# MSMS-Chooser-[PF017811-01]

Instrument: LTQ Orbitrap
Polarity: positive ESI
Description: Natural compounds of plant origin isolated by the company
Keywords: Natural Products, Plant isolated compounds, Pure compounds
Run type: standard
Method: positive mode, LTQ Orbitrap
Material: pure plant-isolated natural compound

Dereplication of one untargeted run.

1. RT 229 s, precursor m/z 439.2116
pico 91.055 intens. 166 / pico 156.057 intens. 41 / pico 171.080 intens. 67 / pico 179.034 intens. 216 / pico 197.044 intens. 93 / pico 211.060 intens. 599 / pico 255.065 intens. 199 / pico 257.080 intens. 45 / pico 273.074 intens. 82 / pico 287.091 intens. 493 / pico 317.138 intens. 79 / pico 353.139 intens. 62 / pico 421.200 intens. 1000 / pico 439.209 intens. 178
The ion is C26H31O6+. (p = 0.96).
Peak formulas, by exact mass: 91.055 C7H7+ | 171.080 C12H11O+ | 179.034 C9H7O4+ | 197.044 C9H9O5+ | 211.060 C10H11O5+ | 255.065 C15H11O4+ | 257.080 C15H13O4+ | 273.074 C15H13O5+ | 287.091 C16H15O5+ | 317.138 C18H21O5+ | 353.139 C21H21O5+ (loss of C5H10O) | 421.200 C26H29O5+ (loss of H2O) | 439.209 C26H31O6+ (precursor)

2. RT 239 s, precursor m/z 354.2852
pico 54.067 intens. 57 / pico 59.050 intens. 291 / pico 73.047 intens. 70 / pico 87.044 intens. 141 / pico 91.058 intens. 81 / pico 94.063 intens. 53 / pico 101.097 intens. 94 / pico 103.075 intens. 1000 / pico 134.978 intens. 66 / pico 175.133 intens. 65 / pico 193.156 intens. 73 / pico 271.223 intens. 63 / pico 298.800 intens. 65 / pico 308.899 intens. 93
Likely formula C17H36O6 ([M+NH4]+, ion C17H40NO6+). Class: Organooxygen compounds. (p = 0.90).
Peak formulas, by exact mass: 59.050 C3H7O+ | 87.044 C4H7O2+ | 101.097 C6H13O+ | 103.075 C5H11O2+ | 175.133 C9H19O3+
Ranked candidates for C17H36O6 [M+NH4]+: CCCCOCCOCCOCOCCOCCOCCCC (42%) | other (58%)

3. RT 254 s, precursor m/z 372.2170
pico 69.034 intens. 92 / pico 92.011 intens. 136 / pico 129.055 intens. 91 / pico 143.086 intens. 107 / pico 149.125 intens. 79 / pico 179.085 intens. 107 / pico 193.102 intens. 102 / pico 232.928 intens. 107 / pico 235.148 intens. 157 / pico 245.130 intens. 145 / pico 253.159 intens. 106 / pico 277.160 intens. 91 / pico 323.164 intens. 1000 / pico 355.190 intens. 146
Best ion formula, uncertain: C22H30NO4+. (p = 0.76).
Peak formulas, by exact mass: 69.034 C4H5O+ | 129.055 C6H9O3+ | 143.086 C11H11+ | 179.085 C14H11+ | 193.102 C15H13+ | 235.148 C18H19+ | 253.159 C18H21O+ | 277.160 C20H21O+ (loss of C2H9NO3) | 323.164 C21H23O3+ (loss of CH7NO) | 355.190 C22H27O4+ (loss of NH3)
Ranked candidates for C22H26O4 [M+NH4]+: methyl 4-[2-(4-methoxy-4-oxobutyl)-3-phenylphenyl]butanoate, COC(=O)CCCc1cccc(-c2ccccc2)c1CCCC(=O)OC (10%) | COC(=O)C1CCC2c3cc(OC)c4cc(OC)ccc4c3CCC12C (6%) | other (84%)

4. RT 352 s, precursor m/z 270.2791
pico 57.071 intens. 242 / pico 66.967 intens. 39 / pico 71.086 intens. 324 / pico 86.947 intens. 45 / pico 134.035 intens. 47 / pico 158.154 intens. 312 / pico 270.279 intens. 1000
Likely formula C17H35NO ([M+H]+, ion C17H36NO+). (p = 0.97).
Peak formulas, by exact mass: 57.071 C4H9+ | 71.086 C5H11+ | 158.154 C9H20NO+ | 270.279 C17H36NO+ (precursor)
Ranked candidates for C17H35NO [M+H]+: N,N-bis(2-ethylhexyl)formamide, CCCCC(CC)CN(C=O)CC(CC)CCCC (28%) | N,N-dioctylformamide, CCCCCCCCN(C=O)CCCCCCCC (6%) | N-octylnonanamide, CCCCCCCCNC(=O)CCCCCCCC (4%) | other (62%)

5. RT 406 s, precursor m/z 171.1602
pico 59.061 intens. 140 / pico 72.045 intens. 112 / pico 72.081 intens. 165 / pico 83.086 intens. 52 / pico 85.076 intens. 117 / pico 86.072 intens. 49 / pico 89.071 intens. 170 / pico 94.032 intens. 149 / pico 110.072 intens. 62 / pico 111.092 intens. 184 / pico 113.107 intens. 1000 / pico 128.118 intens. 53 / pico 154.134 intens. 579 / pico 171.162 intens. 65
Likely formula C8H18N4 ([M+H]+, ion C8H19N4+). (p = 0.85).
Peak formulas, by exact mass: 59.061 C2H7N2+ | 72.081 C4H10N+ (loss of C4H9N3) | 83.086 C6H11+ (loss of C2H8N4) | 85.076 C4H9N2+ (loss of C4H10N2) | 86.072 C3H8N3+ (loss of C5H11N) | 111.092 C6H11N2+ (loss of C2H8N2) | 113.107 C6H13N2+ (loss of C2H6N2) | 128.118 C6H14N3+ (loss of C2H5N) | 154.134 C8H16N3+ (loss of NH3) | 171.162 C8H19N4+ (precursor)

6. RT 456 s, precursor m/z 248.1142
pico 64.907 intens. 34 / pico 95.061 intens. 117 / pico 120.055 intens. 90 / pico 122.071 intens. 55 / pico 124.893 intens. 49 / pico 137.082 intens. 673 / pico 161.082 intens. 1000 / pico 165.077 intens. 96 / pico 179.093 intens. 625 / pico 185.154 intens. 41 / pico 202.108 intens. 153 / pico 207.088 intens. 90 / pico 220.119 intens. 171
Best ion formula, uncertain: C11H14N5O2+. (p = 0.61).
Peak formulas, by exact mass: 95.061 C5H7N2+ | 120.055 C6H6N3+ | 122.071 C6H8N3+ | 137.082 C6H9N4+ | 161.082 C8H9N4+ (loss of C3H5NO2) | 165.077 C7H9N4O+ (loss of C4H5NO) | 179.093 C8H11N4O+ (loss of C3H3NO) | 202.108 C10H12N5+ (loss of CH2O2) | 207.088 C9H11N4O2+ (loss of C2H3N) | 220.119 C10H14N5O+ (loss of CO)

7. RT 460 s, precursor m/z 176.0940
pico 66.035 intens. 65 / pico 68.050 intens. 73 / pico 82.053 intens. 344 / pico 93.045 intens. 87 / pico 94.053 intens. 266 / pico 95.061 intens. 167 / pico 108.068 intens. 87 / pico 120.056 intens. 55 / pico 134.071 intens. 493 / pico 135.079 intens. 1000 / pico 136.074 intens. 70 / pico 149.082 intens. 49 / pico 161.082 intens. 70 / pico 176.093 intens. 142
The ion is C8H10N5+. (p = 0.99).
Peak formulas, by exact mass: 66.035 C4H4N+ | 68.050 C4H6N+ | 93.045 C5H5N2+ (loss of C3H5N3) | 94.053 C5H6N2+• | 95.061 C5H7N2+ (loss of C3H3N3) | 120.056 C6H6N3+ (loss of C2H4N2) | 134.071 C7H8N3+ (loss of CH2N2) | 135.079 C7H9N3+• | 149.082 C7H9N4+ (loss of HCN) | 176.093 C8H10N5+ (precursor)

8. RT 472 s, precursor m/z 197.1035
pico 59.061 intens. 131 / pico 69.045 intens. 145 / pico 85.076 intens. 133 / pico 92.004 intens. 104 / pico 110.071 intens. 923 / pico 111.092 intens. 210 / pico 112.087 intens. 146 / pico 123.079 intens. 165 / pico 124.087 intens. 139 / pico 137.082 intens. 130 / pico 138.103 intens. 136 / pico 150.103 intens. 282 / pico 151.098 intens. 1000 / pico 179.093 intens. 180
The ion is C8H13N4O2+. (p = 0.99).
Peak formulas, by exact mass: 59.061 C2H7N2+ | 69.045 C3H5N2+ | 85.076 C4H9N2+ | 110.071 C5H8N3+ (loss of C3H5NO2) | 111.092 C6H11N2+ (loss of C2H2N2O2) | 112.087 C5H10N3+ (loss of C3H3NO2) | 123.079 C6H9N3+• | 124.087 C6H10N3+ (loss of C2H3NO2) | 137.082 C6H9N4+ (loss of C2H4O2) | 138.103 C7H12N3+ (loss of CHNO2) | 151.098 C7H11N4+ (loss of CH2O2) | 179.093 C8H11N4O+ (loss of H2O)

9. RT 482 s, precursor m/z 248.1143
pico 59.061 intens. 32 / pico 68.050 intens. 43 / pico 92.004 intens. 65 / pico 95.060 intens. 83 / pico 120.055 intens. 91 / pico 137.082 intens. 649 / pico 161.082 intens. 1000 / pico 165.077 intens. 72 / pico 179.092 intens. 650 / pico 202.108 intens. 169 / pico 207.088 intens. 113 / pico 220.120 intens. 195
Best ion formula, uncertain: C11H14N5O2+. (p = 0.61).
Peak formulas, by exact mass: 68.050 C4H6N+ | 95.060 C5H7N2+ | 120.055 C6H6N3+ | 137.082 C6H9N4+ | 161.082 C8H9N4+ (loss of C3H5NO2) | 165.077 C7H9N4O+ (loss of C4H5NO) | 179.092 C8H11N4O+ (loss of C3H3NO) | 202.108 C10H12N5+ (loss of CH2O2) | 207.088 C9H11N4O2+ (loss of C2H3N) | 220.120 C10H14N5O+ (loss of CO)

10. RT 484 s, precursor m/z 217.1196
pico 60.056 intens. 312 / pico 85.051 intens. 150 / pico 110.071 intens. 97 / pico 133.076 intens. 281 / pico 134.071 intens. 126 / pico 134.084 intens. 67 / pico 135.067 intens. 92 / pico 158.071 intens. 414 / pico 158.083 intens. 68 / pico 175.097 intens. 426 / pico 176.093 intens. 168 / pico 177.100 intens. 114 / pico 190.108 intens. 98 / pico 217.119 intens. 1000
The ion is C10H13N6+. (p = 1.00).
Peak formulas, by exact mass: 110.071 C5H8N3+ | 133.076 C8H9N2+ (loss of C2H4N4) | 134.071 C7H8N3+ (loss of C3H5N3) | 134.084 C8H10N2+• | 135.067 C6H7N4+ (loss of C4H6N2) | 158.071 C9H8N3+ (loss of CH5N3) | 175.097 C9H11N4+ (loss of CH2N2) | 176.093 C8H10N5+ (loss of C2H3N) | 190.108 C9H12N5+ (loss of HCN) | 217.119 C10H13N6+ (precursor)

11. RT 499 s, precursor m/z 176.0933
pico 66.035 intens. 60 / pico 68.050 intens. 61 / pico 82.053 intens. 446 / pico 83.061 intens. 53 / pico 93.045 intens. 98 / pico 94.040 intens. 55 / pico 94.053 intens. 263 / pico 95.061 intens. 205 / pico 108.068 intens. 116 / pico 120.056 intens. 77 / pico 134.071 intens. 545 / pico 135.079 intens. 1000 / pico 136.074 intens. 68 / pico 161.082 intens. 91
The ion is C8H10N5+. (p = 0.99).
Peak formulas, by exact mass: 66.035 C4H4N+ | 68.050 C4H6N+ | 83.061 C4H7N2+ (loss of C4H3N3) | 93.045 C5H5N2+ (loss of C3H5N3) | 94.040 C4H4N3+ (loss of C4H6N2) | 94.053 C5H6N2+• | 95.061 C5H7N2+ (loss of C3H3N3) | 108.068 C6H8N2+• | 120.056 C6H6N3+ (loss of C2H4N2) | 134.071 C7H8N3+ (loss of CH2N2) | 135.079 C7H9N3+•
